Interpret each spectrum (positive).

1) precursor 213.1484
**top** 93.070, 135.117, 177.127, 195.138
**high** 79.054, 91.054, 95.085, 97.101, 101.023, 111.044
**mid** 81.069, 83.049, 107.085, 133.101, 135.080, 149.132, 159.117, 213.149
The ion is C12H21O3+. Retention time: 5.9 min.
Annotated peaks: 79.054 C6H7+ (C6H14O3 lost) | 81.069 C6H9+ (C6H12O3 lost) | 83.049 C5H7O+ (C7H14O2 lost) | 91.054 C7H7+ (C5H14O3 lost) | 93.070 C7H9+ (C5H12O3 lost) | 95.085 C7H11+ (C5H10O3 lost) | 97.101 C7H13+ (C5H8O3 lost) | 101.023 C4H5O3+ (C8H16 lost) | 107.085 C8H11+ (C4H10O3 lost) | 111.044 C6H7O2+ (C6H14O lost) | 133.101 C10H13+ (C2H8O3 lost) | 135.080 C9H11O+ (C3H10O2 lost) | 135.117 C10H15+ (C2H6O3 lost) | 149.132 C11H17+ (CH2O2 + H2O lost) | 159.117 C12H15+ (3 H2O lost) | 177.127 C12H17O+ (2 H2O lost) | 195.138 C12H19O2+ (H2O lost) | 213.149 C12H21O3+ precursor

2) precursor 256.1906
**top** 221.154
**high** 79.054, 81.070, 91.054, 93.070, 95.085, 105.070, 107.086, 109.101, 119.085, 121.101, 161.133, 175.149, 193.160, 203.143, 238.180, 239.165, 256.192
The ion is C14H26NO3+. Retention time: 5.9 min.
Annotated peaks: 79.054 C6H7+ (C8H19NO3 lost) | 81.070 C6H9+ (C8H17NO3 lost) | 91.054 C7H7+ (C7H19NO3 lost) | 93.070 C7H9+ (C7H17NO3 lost) | 95.085 C7H11+ (C7H15NO3 lost) | 105.070 C8H9+ (C6H17NO3 lost) | 107.086 C8H11+ (C6H15NO3 lost) | 109.101 C8H13+ (C6H13NO3 lost) | 119.085 C9H11+ (C5H15NO3 lost) | 121.101 C9H13+ (C5H13NO3 lost) | 161.133 C12H17+ (C2H9NO3 lost) | 175.149 C13H19+ (CH7NO3 lost) | 203.143 C14H19O+ (2 H2O + NH3 lost) | 221.154 C14H21O2+ (H2O + NH3 lost) | 238.180 C14H24NO2+ (H2O lost) | 256.192 C14H26NO3+ precursor

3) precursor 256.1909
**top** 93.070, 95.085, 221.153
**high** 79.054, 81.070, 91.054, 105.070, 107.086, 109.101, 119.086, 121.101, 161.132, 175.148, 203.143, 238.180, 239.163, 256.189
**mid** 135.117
The ion is C14H26NO3+. Retention time: 6.0 min.
Annotated peaks: 79.054 C6H7+ (C8H19NO3 lost) | 81.070 C6H9+ (C8H17NO3 lost) | 91.054 C7H7+ (C7H19NO3 lost) | 93.070 C7H9+ (C7H17NO3 lost) | 95.085 C7H11+ (C7H15NO3 lost) | 105.070 C8H9+ (C6H17NO3 lost) | 107.086 C8H11+ (C6H15NO3 lost) | 109.101 C8H13+ (C6H13NO3 lost) | 119.086 C9H11+ (C5H15NO3 lost) | 121.101 C9H13+ (C5H13NO3 lost) | 135.117 C10H15+ (C4H11NO3 lost) | 161.132 C12H17+ (C2H9NO3 lost) | 175.148 C13H19+ (CH7NO3 lost) | 203.143 C14H19O+ (2 H2O + NH3 lost) | 221.153 C14H21O2+ (H2O + NH3 lost) | 238.180 C14H24NO2+ (H2O lost) | 239.163 C14H23O3+ (NH3 lost) | 256.189 C14H26NO3+ precursor

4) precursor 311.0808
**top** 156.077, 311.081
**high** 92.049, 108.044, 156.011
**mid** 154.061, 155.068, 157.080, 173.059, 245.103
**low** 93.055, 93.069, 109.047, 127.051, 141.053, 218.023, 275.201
Putatively Sulfadimethoxine (C12H14N4O4S, [M+H]+): COc1cc(NS(=O)(=O)c2ccc(N)cc2)nc(OC)n1 Could also be Sulfadoxine (COc1ncnc(NS(=O)(=O)c2ccc(N)cc2)c1OC). Retention time: 6.0 min.
Annotated peaks: 92.049 C6H6N+ | 108.044 C6H6NO+ | 127.051 C5H7N2O2+ (C7H8N2O2S lost) | 154.061 C6H8N3O2+ (C6H7NO2S lost) | 156.011 C6H6NO2S+ (C6H9N3O2 lost) | 156.077 C6H10N3O2+ (C6H5NO2S lost) | 218.023 C6H8N3O4S+ (C6H7N lost) | 245.103 C12H13N4O2+ (H2O2S lost) | 311.081 C12H15N4O4S+ precursor

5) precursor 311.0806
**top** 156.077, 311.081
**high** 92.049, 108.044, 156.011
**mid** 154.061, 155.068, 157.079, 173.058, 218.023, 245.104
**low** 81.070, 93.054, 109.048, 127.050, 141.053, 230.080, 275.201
Level 2: Sulfadimethoxine | C12H14N4O4S | [M+H]+ | COc1cc(NS(=O)(=O)c2ccc(N)cc2)nc(OC)n1 The isomer Sulfadoxine (COc1ncnc(NS(=O)(=O)c2ccc(N)cc2)c1OC) fits about as well. Retention time: 6.0 min.
Annotated peaks: 92.049 C6H6N+ | 108.044 C6H6NO+ | 127.050 C5H7N2O2+ (C7H8N2O2S lost) | 154.061 C6H8N3O2+ (C6H7NO2S lost) | 156.011 C6H6NO2S+ (C6H9N3O2 lost) | 156.077 C6H10N3O2+ (C6H5NO2S lost) | 173.058 C9H7N3O+• | 218.023 C6H8N3O4S+ (C6H7N lost) | 245.104 C12H13N4O2+ (H2O2S lost) | 311.081 C12H15N4O4S+ precursor

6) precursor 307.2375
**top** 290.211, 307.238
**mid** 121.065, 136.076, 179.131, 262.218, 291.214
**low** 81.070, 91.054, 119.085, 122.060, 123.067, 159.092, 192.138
The ion is C18H31N2O2+. Retention time: 6.2 min.
Annotated peaks: 81.070 C6H9+ | 91.054 C7H7+ | 119.085 C9H11+ (C9H20N2O2 lost) | 121.065 C8H9O+ (C10H22N2O lost) | 122.060 C7H8NO+ (C11H23NO lost) | 136.076 C8H10NO+ (C10H21NO lost) | 159.092 C10H11N2+ (C8H20O2 lost) | 179.131 C11H17NO+• | 192.138 C12H18NO+ (C6H13NO lost) | 290.211 C18H28NO2+ (NH3 lost) | 307.238 C18H31N2O2+ precursor

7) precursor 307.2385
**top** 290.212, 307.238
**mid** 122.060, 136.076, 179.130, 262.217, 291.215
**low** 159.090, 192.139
The ion is C18H31N2O2+. Retention time: 6.2 min.
Annotated peaks: 122.060 C7H8NO+ (C11H23NO lost) | 136.076 C8H10NO+ (C10H21NO lost) | 179.130 C11H17NO+• | 192.139 C12H18NO+ (C6H13NO lost) | 262.217 C17H28NO+ (CH3NO lost) | 290.212 C18H28NO2+ (NH3 lost) | 307.238 C18H31N2O2+ precursor

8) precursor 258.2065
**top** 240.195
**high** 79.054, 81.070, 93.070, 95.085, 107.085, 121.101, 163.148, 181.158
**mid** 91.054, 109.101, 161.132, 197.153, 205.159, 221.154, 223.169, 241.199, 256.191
The ion is C14H28NO3+. Retention time: 6.4 min.
Annotated peaks: 79.054 C6H7+ (C8H21NO3 lost) | 81.070 C6H9+ (C8H19NO3 lost) | 91.054 C7H7+ (C7H21NO3 lost) | 93.070 C7H9+ (C7H19NO3 lost) | 95.085 C7H11+ (C7H17NO3 lost) | 107.085 C8H11+ (C6H17NO3 lost) | 109.101 C8H13+ (C6H15NO3 lost) | 121.101 C9H13+ (C5H15NO3 lost) | 161.132 C12H17+ (C2H11NO3 lost) | 163.148 C12H19+ (C2H9NO3 lost) | 181.158 C12H21O+ (C2H7NO2 lost) | 197.153 C12H21O2+ (C2H7NO lost) | 205.159 C14H21O+ (2 H2O + NH3 lost) | 223.169 C14H23O2+ (H2O + NH3 lost) | 240.195 C14H26NO2+ (H2O lost)

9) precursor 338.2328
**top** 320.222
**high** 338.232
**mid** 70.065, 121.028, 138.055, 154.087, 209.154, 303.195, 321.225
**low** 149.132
C19H32NO4+; most likely C19H31NO4 as [M+H]+. No structure assigned. Retention time: 6.4 min.
Annotated peaks: 70.065 C4H8N+ | 121.028 C7H5O2+ | 138.055 C7H8NO2+ | 149.132 C11H17+ (C8H15NO4 lost) | 154.087 C8H12NO2+ (C11H20O2 lost) | 209.154 C13H21O2+ (C6H11NO2 lost) | 303.195 C19H27O3+ (H2O + NH3 lost) | 320.222 C19H30NO3+ (H2O lost) | 338.232 C19H32NO4+ precursor

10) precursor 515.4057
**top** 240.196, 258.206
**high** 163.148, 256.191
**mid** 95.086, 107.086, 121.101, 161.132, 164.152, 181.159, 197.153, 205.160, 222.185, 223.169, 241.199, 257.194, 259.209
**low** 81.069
The ion is C28H55N2O6+. Retention time: 6.4 min.
Annotated peaks: 81.069 C6H9+ | 95.086 C7H11+ | 107.086 C8H11+ | 121.101 C9H13+ | 161.132 C12H17+ | 163.148 C12H19+ | 181.159 C12H21O+ | 197.153 C12H21O2+ | 222.185 C14H24NO+ | 223.169 C14H23O2+ | 240.196 C14H26NO2+ | 256.191 C14H26NO3+ | 258.206 C14H28NO3+

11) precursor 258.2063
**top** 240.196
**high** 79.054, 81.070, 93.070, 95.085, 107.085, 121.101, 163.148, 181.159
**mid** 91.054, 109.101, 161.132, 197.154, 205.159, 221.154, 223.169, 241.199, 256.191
The ion is C14H28NO3+. This ion alone may not settle the call. Retention time: 6.4 min.
Annotated peaks: 79.054 C6H7+ (C8H21NO3 lost) | 81.070 C6H9+ (C8H19NO3 lost) | 91.054 C7H7+ (C7H21NO3 lost) | 93.070 C7H9+ (C7H19NO3 lost) | 95.085 C7H11+ (C7H17NO3 lost) | 107.085 C8H11+ (C6H17NO3 lost) | 109.101 C8H13+ (C6H15NO3 lost) | 121.101 C9H13+ (C5H15NO3 lost) | 161.132 C12H17+ (C2H11NO3 lost) | 163.148 C12H19+ (C2H9NO3 lost) | 181.159 C12H21O+ (C2H7NO2 lost) | 197.154 C12H21O2+ (C2H7NO lost) | 205.159 C14H21O+ (2 H2O + NH3 lost) | 223.169 C14H23O2+ (H2O + NH3 lost) | 240.196 C14H26NO2+ (H2O lost)

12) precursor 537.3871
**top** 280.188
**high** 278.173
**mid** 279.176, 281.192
The ion is C28H54N2NaO6+. Retention time: 6.4 min.
Annotated peaks: 278.173 C14H25NNaO3+ | 280.188 C14H27NNaO3+

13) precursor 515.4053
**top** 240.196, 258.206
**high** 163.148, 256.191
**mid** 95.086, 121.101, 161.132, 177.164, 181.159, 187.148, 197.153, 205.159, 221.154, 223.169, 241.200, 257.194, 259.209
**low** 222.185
The ion is C28H55N2O6+. Retention time: 6.5 min.
Annotated peaks: 95.086 C7H11+ | 121.101 C9H13+ | 161.132 C12H17+ | 163.148 C12H19+ | 177.164 C13H21+ | 181.159 C12H21O+ | 187.148 C14H19+ | 197.153 C12H21O2+ | 205.159 C14H21O+ | 221.154 C14H21O2+ | 222.185 C14H24NO+ | 223.169 C14H23O2+ | 240.196 C14H26NO2+ | 256.191 C14H26NO3+ | 258.206 C14H28NO3+

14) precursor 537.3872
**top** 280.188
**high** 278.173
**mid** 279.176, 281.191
The ion is C28H54N2NaO6+. Retention time: 6.5 min.
Annotated peaks: 278.173 C14H25NNaO3+ | 280.188 C14H27NNaO3+

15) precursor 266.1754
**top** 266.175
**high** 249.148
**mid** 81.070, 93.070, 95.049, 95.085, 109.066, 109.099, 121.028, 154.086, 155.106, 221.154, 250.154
The ion is C15H24NO3+. Retention time: 6.5 min.
Annotated peaks: 81.070 C6H9+ (C9H15NO3 lost) | 93.070 C7H9+ (C8H15NO3 lost) | 95.049 C6H7O+ (C9H17NO2 lost) | 95.085 C7H11+ (C8H13NO3 lost) | 109.066 C7H9O+ (C8H15NO2 lost) | 121.028 C7H5O2+ (C8H19NO lost) | 154.086 C8H12NO2+ (C7H12O lost) | 155.106 C9H15O2+ (C6H9NO lost) | 221.154 C14H21O2+ (CH3NO lost) | 249.148 C15H21O3+ (NH3 lost) | 266.175 C15H24NO3+ precursor

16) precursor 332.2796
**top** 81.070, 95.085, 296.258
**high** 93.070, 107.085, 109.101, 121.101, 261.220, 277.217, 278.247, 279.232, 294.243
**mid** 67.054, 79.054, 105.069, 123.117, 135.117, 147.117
The ion is C18H38NO4+. Retention time: 6.6 min.
Annotated peaks: 67.054 C5H7+ | 79.054 C6H7+ | 81.070 C6H9+ | 93.070 C7H9+ | 95.085 C7H11+ | 105.069 C8H9+ | 107.085 C8H11+ | 109.101 C8H13+ | 121.101 C9H13+ | 123.117 C9H15+ | 135.117 C10H15+ (C8H23NO4 lost) | 147.117 C11H15+ (C7H23NO4 lost) | 261.220 C18H29O+ (H9NO3 lost) | 278.247 C18H32NO+ (3 H2O lost) | 279.232 C18H31O2+ (2 H2O + NH3 lost) | 296.258 C18H34NO2+ (2 H2O lost)

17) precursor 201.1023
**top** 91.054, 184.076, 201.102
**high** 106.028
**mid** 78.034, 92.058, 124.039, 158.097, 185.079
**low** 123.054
Formula C12H12N2O ([M+H]+), rings plus double bonds: 8. No structure assigned. Retention time: 6.6 min.
Annotated peaks: 78.034 C5H4N+ (C7H9NO lost) | 91.054 C7H7+ (C5H6N2O lost) | 106.028 C6H4NO+ (C6H9N lost) | 123.054 C6H7N2O+ (C6H6 lost) | 158.097 C11H12N+ (HNCO lost) | 184.076 C12H10NO+ (NH3 lost) | 201.102 C12H13N2O+ precursor

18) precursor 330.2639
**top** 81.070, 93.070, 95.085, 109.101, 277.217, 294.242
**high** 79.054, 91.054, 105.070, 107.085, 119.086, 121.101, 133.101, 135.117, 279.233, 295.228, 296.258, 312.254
The ion is C18H36NO4+. Retention time: 6.6 min.
Annotated peaks: 79.054 C6H7+ | 81.070 C6H9+ | 91.054 C7H7+ | 93.070 C7H9+ | 95.085 C7H11+ | 105.070 C8H9+ | 107.085 C8H11+ | 109.101 C8H13+ | 119.086 C9H11+ | 121.101 C9H13+ | 133.101 C10H13+ (C8H23NO4 lost) | 135.117 C10H15+ (C8H21NO4 lost) | 277.217 C18H29O2+ (2 H2O + NH3 lost) | 294.242 C18H32NO2+ (2 H2O lost) | 312.254 C18H34NO3+ (H2O lost)

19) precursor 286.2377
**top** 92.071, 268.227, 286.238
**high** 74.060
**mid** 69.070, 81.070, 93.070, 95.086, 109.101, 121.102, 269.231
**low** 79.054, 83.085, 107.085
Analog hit: FA 13:1 amide of threonine | [M+H]+ | delta -27.9949 | -CO. (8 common, 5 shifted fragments) Ion C16H32NO3+, neutral C16H31NO3. The link is tentative. Retention time: 6.6 min.
Annotated peaks: 69.070 C5H9+ | 74.060 C3H8NO+ | 79.054 C6H7+ | 81.070 C6H9+ | 83.085 C6H11+ | 92.071 C3H10NO2+ (C13H22O lost) | 93.070 C7H9+ (C9H23NO3 lost) | 95.086 C7H11+ (C9H21NO3 lost) | 107.085 C8H11+ (C8H21NO3 lost) | 109.101 C8H13+ (C8H19NO3 lost) | 121.102 C9H13+ (C7H19NO3 lost) | 268.227 C16H30NO2+ (H2O lost) | 286.238 C16H32NO3+ precursor

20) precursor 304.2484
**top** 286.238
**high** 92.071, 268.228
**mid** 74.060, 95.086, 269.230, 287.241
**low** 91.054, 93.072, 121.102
C16H34NO4+; most likely C16H33NO4 as [M+H]+. No structure assigned. Retention time: 6.7 min.
Annotated peaks: 74.060 C3H8NO+ | 91.054 C7H7+ | 92.071 C3H10NO2+ | 95.086 C7H11+ | 121.102 C9H13+ (C7H21NO4 lost) | 268.228 C16H30NO2+ (2 H2O lost) | 286.238 C16H32NO3+ (H2O lost)

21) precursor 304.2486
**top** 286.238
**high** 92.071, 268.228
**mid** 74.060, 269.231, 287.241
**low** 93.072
C16H34NO4+; most likely C16H33NO4 as [M+H]+. No structure assigned. Retention time: 6.7 min.
Annotated peaks: 74.060 C3H8NO+ | 92.071 C3H10NO2+ | 268.228 C16H30NO2+ (2 H2O lost) | 286.238 C16H32NO3+ (H2O lost)

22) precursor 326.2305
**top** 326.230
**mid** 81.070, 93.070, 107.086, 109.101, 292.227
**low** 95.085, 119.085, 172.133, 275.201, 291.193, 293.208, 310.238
The ion is C16H33NNaO4+. This ion alone may not settle the call. Retention time: 6.7 min.
Annotated peaks: 81.070 C6H9+ | 93.070 C7H9+ | 95.085 C7H11+ | 107.086 C8H11+ | 109.101 C8H13+ | 119.085 C9H11+ | 172.133 C9H18NO2+ (C7H15NaO2 lost) | 326.230 C16H33NNaO4+ precursor

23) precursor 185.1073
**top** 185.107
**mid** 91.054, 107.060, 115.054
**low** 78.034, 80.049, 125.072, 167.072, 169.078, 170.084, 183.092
C12H13N2+; most likely C12H12N2 as [M+H]+. No structure assigned. Retention time: 6.8 min.
Ranked candidates for C12H12N2 [M+H]+: 2-benzyl-5-methylpyrazine, Cc1cnc(Cc2ccccc2)cn1: 0.20 | 2-benzyl-3-methylpyrazine, Cc1nccnc1Cc1ccccc1: 0.16 | 2-benzyl-6-methylpyrazine, Cc1cncc(Cc2ccccc2)n1: 0.03 | something else: 0.61
Annotated peaks: 78.034 C5H4N+ (C7H9N lost) | 80.049 C5H6N+ (C7H7N lost) | 91.054 C7H7+ (C5H6N2 lost) | 107.060 C6H7N2+ (C6H6 lost) | 115.054 C9H7+ (C3H6N2 lost) | 170.084 C11H10N2+• | 185.107 C12H13N2+ precursor

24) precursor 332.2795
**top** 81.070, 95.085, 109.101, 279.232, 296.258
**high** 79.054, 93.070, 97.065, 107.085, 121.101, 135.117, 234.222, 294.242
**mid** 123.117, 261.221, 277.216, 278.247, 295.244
C18H38NO4+; most likely C18H37NO4 as [M+H]+. No structure assigned. Retention time: 6.8 min.
Ranked candidates for C18H37NO4 [M+H]+: NC(=O)CCCCCCCC(O)C(O)CCCCCCCCO (in silico): 0.10 | something else: 0.90
Annotated peaks: 79.054 C6H7+ | 81.070 C6H9+ | 93.070 C7H9+ | 95.085 C7H11+ | 97.065 C6H9O+ | 107.085 C8H11+ | 109.101 C8H13+ | 121.101 C9H13+ | 123.117 C9H15+ | 135.117 C10H15+ (C8H23NO4 lost) | 234.222 C16H28N+ (C2H10O4 lost) | 261.221 C18H29O+ (H9NO3 lost) | 278.247 C18H32NO+ (3 H2O lost) | 279.232 C18H31O2+ (2 H2O + NH3 lost) | 296.258 C18H34NO2+ (2 H2O lost)

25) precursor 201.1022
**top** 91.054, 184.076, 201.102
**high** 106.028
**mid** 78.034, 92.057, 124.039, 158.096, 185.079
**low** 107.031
Best formula C12H12N2O as [M+H]+; not identified further. Retention time: 6.8 min.
Annotated peaks: 78.034 C5H4N+ (C7H9NO lost) | 91.054 C7H7+ (C5H6N2O lost) | 106.028 C6H4NO+ (C6H9N lost) | 158.096 C11H12N+ (HNCO lost) | 184.076 C12H10NO+ (NH3 lost) | 201.102 C12H13N2O+ precursor

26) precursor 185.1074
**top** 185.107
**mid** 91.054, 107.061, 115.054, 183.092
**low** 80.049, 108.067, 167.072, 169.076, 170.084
C12H13N2+; most likely C12H12N2 as [M+H]+. No structure assigned. Retention time: 6.8 min.
Ranked candidates for C12H12N2 [M+H]+: 2-benzyl-5-methylpyrazine, Cc1cnc(Cc2ccccc2)cn1: 0.20 | 2-benzyl-3-methylpyrazine, Cc1nccnc1Cc1ccccc1: 0.16 | 2-benzyl-6-methylpyrazine, Cc1cncc(Cc2ccccc2)n1: 0.03 | something else: 0.61
Annotated peaks: 80.049 C5H6N+ (C7H7N lost) | 91.054 C7H7+ (C5H6N2 lost) | 107.061 C6H7N2+ (C6H6 lost) | 115.054 C9H7+ (C3H6N2 lost) | 167.072 C12H9N+• | 169.076 C11H9N2+ (CH4 lost) | 170.084 C11H10N2+• | 185.107 C12H13N2+ precursor

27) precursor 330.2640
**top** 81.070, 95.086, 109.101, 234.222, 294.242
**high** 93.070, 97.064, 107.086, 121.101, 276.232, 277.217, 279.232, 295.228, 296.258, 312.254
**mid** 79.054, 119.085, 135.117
The ion is C18H36NO4+. Retention time: 6.8 min.
Annotated peaks: 79.054 C6H7+ | 81.070 C6H9+ | 93.070 C7H9+ | 95.086 C7H11+ | 97.064 C6H9O+ | 107.086 C8H11+ | 109.101 C8H13+ | 119.085 C9H11+ | 121.101 C9H13+ | 135.117 C10H15+ (C8H21NO4 lost) | 234.222 C16H28N+ (C2H8O4 lost) | 276.232 C18H30NO+ (3 H2O lost) | 277.217 C18H29O2+ (2 H2O + NH3 lost) | 294.242 C18H32NO2+ (2 H2O lost) | 312.254 C18H34NO3+ (H2O lost)

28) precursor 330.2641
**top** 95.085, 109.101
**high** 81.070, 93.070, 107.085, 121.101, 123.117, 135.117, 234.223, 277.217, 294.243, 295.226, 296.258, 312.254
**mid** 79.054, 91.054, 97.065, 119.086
The ion is C18H36NO4+. Retention time: 6.8 min.
Annotated peaks: 79.054 C6H7+ | 81.070 C6H9+ | 91.054 C7H7+ | 93.070 C7H9+ | 95.085 C7H11+ | 97.065 C6H9O+ | 107.085 C8H11+ | 109.101 C8H13+ | 119.086 C9H11+ | 121.101 C9H13+ | 123.117 C9H15+ | 135.117 C10H15+ (C8H21NO4 lost) | 277.217 C18H29O2+ (2 H2O + NH3 lost) | 294.243 C18H32NO2+ (2 H2O lost) | 295.226 C18H31O3+ (H2O + NH3 lost) | 312.254 C18H34NO3+ (H2O lost)

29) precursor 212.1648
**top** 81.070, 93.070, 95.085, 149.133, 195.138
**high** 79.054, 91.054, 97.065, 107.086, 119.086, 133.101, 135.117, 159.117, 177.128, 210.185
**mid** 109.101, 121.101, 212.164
The ion is C12H22NO2+. Retention time: 6.9 min.
Annotated peaks: 79.054 C6H7+ (C6H15NO2 lost) | 81.070 C6H9+ (C6H13NO2 lost) | 91.054 C7H7+ (C5H15NO2 lost) | 93.070 C7H9+ (C5H13NO2 lost) | 95.085 C7H11+ (C5H11NO2 lost) | 97.065 C6H9O+ (C6H13NO lost) | 107.086 C8H11+ (C4H11NO2 lost) | 109.101 C8H13+ (C4H9NO2 lost) | 119.086 C9H11+ (C3H11NO2 lost) | 121.101 C9H13+ (C3H9NO2 lost) | 133.101 C10H13+ (C2H9NO2 lost) | 135.117 C10H15+ (C2H7NO2 lost) | 149.133 C11H17+ (CH5NO2 lost) | 159.117 C12H15+ (2 H2O + NH3 lost) | 177.128 C12H17O+ (H2O + NH3 lost) | 195.138 C12H19O2+ (NH3 lost) | 212.164 C12H22NO2+ precursor

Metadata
Species: Burkholderia cenocepacia
Acquired on: impact II
Method: positive mode, impact II
Medium: synthetic CF sputum medium (SCFM2)
Genotype: hmgA mutant (pyomelanin-producing)
Strain: K56-2
Data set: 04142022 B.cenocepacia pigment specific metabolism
